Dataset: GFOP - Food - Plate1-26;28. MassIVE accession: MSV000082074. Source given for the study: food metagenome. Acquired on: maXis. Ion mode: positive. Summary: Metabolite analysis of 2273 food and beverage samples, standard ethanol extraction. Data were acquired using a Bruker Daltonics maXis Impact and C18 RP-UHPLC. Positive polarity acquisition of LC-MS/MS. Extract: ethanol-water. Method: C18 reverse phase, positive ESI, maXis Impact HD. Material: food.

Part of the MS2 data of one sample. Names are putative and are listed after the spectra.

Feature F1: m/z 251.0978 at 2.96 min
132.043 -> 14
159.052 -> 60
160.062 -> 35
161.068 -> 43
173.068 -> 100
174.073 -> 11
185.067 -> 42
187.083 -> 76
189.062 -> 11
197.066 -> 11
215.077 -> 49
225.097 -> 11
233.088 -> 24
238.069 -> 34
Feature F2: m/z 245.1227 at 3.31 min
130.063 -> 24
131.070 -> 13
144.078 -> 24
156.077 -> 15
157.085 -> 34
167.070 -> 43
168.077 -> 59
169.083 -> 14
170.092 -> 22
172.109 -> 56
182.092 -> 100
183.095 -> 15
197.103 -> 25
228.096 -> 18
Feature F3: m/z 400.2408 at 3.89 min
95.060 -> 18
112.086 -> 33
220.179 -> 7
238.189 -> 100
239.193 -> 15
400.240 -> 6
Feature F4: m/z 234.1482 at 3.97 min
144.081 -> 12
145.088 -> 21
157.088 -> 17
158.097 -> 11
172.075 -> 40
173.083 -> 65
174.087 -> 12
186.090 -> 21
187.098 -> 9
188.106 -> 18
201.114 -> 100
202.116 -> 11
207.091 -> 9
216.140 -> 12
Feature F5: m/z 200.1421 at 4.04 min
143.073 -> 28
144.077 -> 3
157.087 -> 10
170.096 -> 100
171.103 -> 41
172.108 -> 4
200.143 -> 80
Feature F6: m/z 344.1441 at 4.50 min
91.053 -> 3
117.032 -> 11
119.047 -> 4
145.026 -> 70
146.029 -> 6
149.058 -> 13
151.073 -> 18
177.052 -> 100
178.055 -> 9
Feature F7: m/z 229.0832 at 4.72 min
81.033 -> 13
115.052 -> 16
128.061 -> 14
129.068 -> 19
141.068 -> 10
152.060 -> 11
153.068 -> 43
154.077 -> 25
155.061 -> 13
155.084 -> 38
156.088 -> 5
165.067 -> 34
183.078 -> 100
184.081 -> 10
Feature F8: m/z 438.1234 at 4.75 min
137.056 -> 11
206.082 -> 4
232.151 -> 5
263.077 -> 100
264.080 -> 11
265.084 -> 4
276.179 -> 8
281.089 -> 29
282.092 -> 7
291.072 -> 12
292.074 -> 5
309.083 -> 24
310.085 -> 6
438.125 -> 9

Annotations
F1 (251.0978): C12H15N2O4+; most likely C12H14N2O4 as [M+H]+. No structure assigned. (p = 0.96).
Structure candidates for C12H14N2O4 [M+H]+, most likely first: 0.18 2-(furan-2-yl)-5-(2S,3S,4-trihydroxybutyl)pyrazine, OCC(O)C(O)Cc1cnc(-c2ccco2)cn1; 0.12 2-(furan-2-yl)-6-(2S,3S,4-trihydroxybutyl)pyrazine, OCC(O)C(O)Cc1cncc(-c2ccco2)n1; 0.05 OCC(O)C(O)C(O)c1cnc2ccccc2n1; 0.65 none of these
Fragment ions: 160.062 C6H10NO4+ (loss of C6H5N); 132.043 C8H6NO+
F2 (245.1227): Level 4: C9H16N4O4 | [M+H]+.
Fragment ions: 228.096 C9H14N3O4+ (loss of NH3); 197.103 C8H13N4O2+ (loss of CH4O2); 182.092 C8H12N3O2+ (loss of CH5NO2); 172.109 C7H14N3O2+ (loss of C2H3NO2); 170.092 C7H12N3O2+ (loss of C2H5NO2); 168.077 C7H10N3O2+ (loss of C2H7NO2); 156.077 C6H10N3O2+ (loss of C3H7NO2); 131.070 C6H11O3+
F3 (400.2408): C19H34N3O6+; most likely C19H33N3O6 as [M+H]+. No structure assigned.
Structure candidates for C19H33N3O6 [M+H]+, most likely first: 0.18 CCCCCCCC(=O)NCCc1cncn1C1OC(CO)C(O)C(O)C1O (in silico); 0.82 none of these
Fragment ions: 400.240 precursor; 238.189 C13H24N3O+; 220.179 C13H22N3+; 112.086 C5H10N3+; 95.060 C5H7N2+
F4 (234.1482): Ion formula C14H20NO2+; adduct and structure open. Likely class: Indoles and derivatives.
Fragment ions: 216.140 C14H18NO+ (loss of H2O); 188.106 C12H14NO+ (loss of C2H6O); 186.090 C12H12NO+ (loss of C2H8O); 172.075 C11H10NO+ (loss of C3H10O); 158.097 C11H12N+ (loss of C3H8O2); 144.081 C10H10N+ (loss of C4H10O2)
F5 (200.1421): Best ion formula, uncertain: C14H18N+.
Structure candidates for C14H17N [M+H]+, most likely first: 0.13 6-butan-2-yl-2-methylquinoline, CCC(C)c1ccc2nc(C)ccc2c1; 0.07 2-butan-2-yl-4-methylquinoline, CCC(C)c1cc(C)c2ccccc2n1; 0.80 none of these
Fragment ions: 200.143 precursor; 170.096 C12H12N+ (loss of C2H6)
F6 (344.1441): Ion formula C19H22NO5+; adduct and structure open.
Fragment ions: 177.052 C10H9O3+; 151.073 C9H11O2+; 149.058 C9H9O2+; 119.047 C8H7O+; 117.032 C8H5O+
F7 (229.0832): C14H13O3+; most likely C14H12O3 as [M+H]+. No structure assigned.
Fragment ions: 183.078 C13H11O+ (loss of CH2O2); 155.084 C12H11+ (loss of C2H2O3); 153.068 C12H9+ (loss of C2H4O3); 141.068 C11H9+ (loss of C3H4O3); 129.068 C10H9+; 81.033 C5H5O+
F8 (438.1234): C22H20N3O7+; most likely C22H19N3O7 as [M+H]+. No structure assigned. (p = 0.91).
Structure candidates for C22H19N3O7 [M+H]+, most likely first: 0.21 O=C(O)CCC(NC(=O)c1cc2c([nH]c3ccccc32)c(-c2ccc(CO)o2)n1)C(=O)O (in silico); 0.79 none of these
Fragment ions: 438.125 precursor; 206.082 C11H12NO3+; 137.056 C3H9N2O4+
